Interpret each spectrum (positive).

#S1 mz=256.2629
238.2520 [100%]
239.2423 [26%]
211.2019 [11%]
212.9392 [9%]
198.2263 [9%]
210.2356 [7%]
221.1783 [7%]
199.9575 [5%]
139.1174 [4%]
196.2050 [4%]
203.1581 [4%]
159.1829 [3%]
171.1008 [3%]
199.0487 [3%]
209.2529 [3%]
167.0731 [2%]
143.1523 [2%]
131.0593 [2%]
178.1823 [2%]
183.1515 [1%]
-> Ion formula C16H34NO+; adduct and structure open. It comes off at 1.2 min.
Peaks: 238.2520 = C16H32N+ (H2O lost)

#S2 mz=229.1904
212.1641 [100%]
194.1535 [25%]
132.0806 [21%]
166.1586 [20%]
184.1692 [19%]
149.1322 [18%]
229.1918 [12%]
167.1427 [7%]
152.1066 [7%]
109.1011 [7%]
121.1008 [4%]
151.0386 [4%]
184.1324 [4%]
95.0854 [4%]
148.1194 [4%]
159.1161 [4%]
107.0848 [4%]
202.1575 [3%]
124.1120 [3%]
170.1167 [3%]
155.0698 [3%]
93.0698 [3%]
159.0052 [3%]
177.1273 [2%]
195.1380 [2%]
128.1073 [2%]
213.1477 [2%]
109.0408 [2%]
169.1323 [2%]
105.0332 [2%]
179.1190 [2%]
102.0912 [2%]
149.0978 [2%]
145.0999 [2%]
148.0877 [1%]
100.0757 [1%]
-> Ion formula C12H25N2O2+; adduct and structure open. It comes off at 4.2 min.
Peaks: 109.1011 = C8H13+ | 121.1008 = C9H13+ | 149.1322 = C11H17+ (CH8N2O2 lost) | 152.1066 = C9H14NO+ (C3H11NO lost) | 166.1586 = C11H20N+ (CH5NO2 lost) | 167.1427 = C11H19O+ (CH6N2O lost) | 184.1692 = C11H22NO+ (CH3NO lost) | 194.1535 = C12H20NO+ (H2O + NH3 lost) | 212.1641 = C12H22NO2+ (NH3 lost) | 229.1918 = precursor
Possible structures (probability): Dodecanediamide, NC(=O)CCCCCCCCCCC(N)=O as [M+H]+, p=0.44 | 2,9-dimethyldecanediamide, CC(CCCCCCC(C)C(N)=O)C(N)=O as [M+H]+, p=0.06 | azacyclotridecane-2,13-dione, O=C1CCCCCCCCCCC(=O)N1 as [M+NH4]+, p=0.04 | not listed, p=0.46

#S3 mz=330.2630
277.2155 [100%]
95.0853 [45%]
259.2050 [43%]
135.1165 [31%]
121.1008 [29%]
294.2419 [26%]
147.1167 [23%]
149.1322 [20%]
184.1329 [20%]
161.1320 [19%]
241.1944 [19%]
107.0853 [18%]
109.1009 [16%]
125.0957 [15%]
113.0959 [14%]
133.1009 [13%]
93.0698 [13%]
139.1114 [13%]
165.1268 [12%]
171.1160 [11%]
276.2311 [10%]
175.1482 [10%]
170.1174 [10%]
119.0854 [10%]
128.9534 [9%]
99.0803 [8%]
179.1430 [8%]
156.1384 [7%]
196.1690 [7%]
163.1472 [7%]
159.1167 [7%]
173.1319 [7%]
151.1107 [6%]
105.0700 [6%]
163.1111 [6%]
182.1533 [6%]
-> Ion formula C18H36NO4+; adduct and structure open. Likely class: Fatty Acyls. It comes off at 4.5 min.
Peaks: 93.0698 = C7H9+ | 95.0853 = C7H11+ | 99.0803 = C6H11O+ | 105.0700 = C8H9+ | 107.0853 = C8H11+ | 109.1009 = C8H13+ | 113.0959 = C7H13O+ | 119.0854 = C9H11+ | 121.1008 = C9H13+ | 125.0957 = C8H13O+ | 133.1009 = C10H13+ | 135.1165 = C10H15+ | 139.1114 = C9H15O+ | 147.1167 = C11H15+ | 149.1322 = C11H17+ | 151.1107 = C10H15O+ | 156.1384 = C9H18NO+ | 159.1167 = C12H15+ | 161.1320 = C12H17+ | 163.1111 = C11H15O+ | 163.1472 = C12H19+ | 165.1268 = C11H17O+ | 170.1174 = C9H16NO2+ | 171.1160 = C13H15+ | 173.1319 = C13H17+ | 175.1482 = C13H19+ | 179.1430 = C12H19O+ | 182.1533 = C11H20NO+ | 184.1329 = C10H18NO2+ | 196.1690 = C12H22NO+ | 241.1944 = C18H25+ (H11NO4 lost) | 259.2050 = C18H27O+ (H9NO3 lost) | 276.2311 = C18H30NO+ (3 H2O lost) | 277.2155 = C18H29O2+ (2 H2O + NH3 lost) | 294.2419 = C18H32NO2+ (2 H2O lost)

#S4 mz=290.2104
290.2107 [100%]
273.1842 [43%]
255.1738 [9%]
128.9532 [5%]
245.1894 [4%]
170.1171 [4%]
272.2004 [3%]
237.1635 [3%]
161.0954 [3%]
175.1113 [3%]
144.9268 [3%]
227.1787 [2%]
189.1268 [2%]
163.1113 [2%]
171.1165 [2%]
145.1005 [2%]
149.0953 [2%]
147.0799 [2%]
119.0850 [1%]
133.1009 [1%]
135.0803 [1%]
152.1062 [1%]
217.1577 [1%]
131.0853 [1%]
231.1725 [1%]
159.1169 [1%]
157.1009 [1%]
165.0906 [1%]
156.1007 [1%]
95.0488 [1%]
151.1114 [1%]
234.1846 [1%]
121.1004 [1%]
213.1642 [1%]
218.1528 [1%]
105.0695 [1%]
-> Ion formula C18H28NO2+; adduct and structure open. It comes off at 5.1 min.
Peaks: 161.0954 = C11H13O+ | 170.1171 = C9H16NO2+ | 175.1113 = C12H15O+ | 189.1268 = C13H17O+ | 227.1787 = C17H23+ (CH5NO2 lost) | 237.1635 = C18H21+ (2 H2O + NH3 lost) | 245.1894 = C17H25O+ (CH3NO lost) | 255.1738 = C18H23O+ (H2O + NH3 lost) | 272.2004 = C18H26NO+ (H2O lost) | 273.1842 = C18H25O2+ (NH3 lost) | 290.2107 = precursor

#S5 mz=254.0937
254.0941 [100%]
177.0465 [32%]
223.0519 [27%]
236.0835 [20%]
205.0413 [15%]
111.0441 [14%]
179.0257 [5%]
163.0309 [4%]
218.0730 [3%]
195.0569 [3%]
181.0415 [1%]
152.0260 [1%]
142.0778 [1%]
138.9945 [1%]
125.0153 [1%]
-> C13H17ClNO2+; most likely C13H16ClNO2 as [M+H]+. No structure assigned. Likely class: Benzene and substituted derivatives. It comes off at 5.3 min.
Peaks: 111.0441 = C6H7O2+ | 163.0309 = C10H8Cl+ (C3H9NO2 lost) | 177.0465 = C11H10Cl+ (C2H7NO2 lost) | 179.0257 = C10H8ClO+ (C3H9NO lost) | 195.0569 = C11H12ClO+ (C2H5NO lost) | 205.0413 = C12H10ClO+ (CH7NO lost) | 218.0730 = C13H13ClN+ (2 H2O lost) | 223.0519 = C12H12ClO2+ (CH5N lost) | 236.0835 = C13H15ClNO+ (H2O lost) | 254.0941 = precursor
Possible structures for C13H16ClNO2 [M+H]+ (probability): Cyclohexanone, 2-(2-chlorophenyl)-6-hydroxy-2-(methylamino), CNC1(c2ccccc2Cl)CCCC(O)C1=O, p=0.24 | 4-Hydroxyketamine, CNC1(c2ccccc2Cl)CC(O)CCC1=O, p=0.17 | CNC1(c2ccccc2Cl)CCC(O)CC1=O, p=0.13 | not listed, p=0.46

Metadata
Source: Mus musculus
Instrument: LTQ Orbitrap Velos
Run details: extract: MPLEx chloroform/methanol, lipid phase; material: brain cortex; time: 4 days; treatment: mock (PBS); strain: C57BL/6J; method: LC-MS/MS lipidomics, positive mode, C18 150 mm
Title: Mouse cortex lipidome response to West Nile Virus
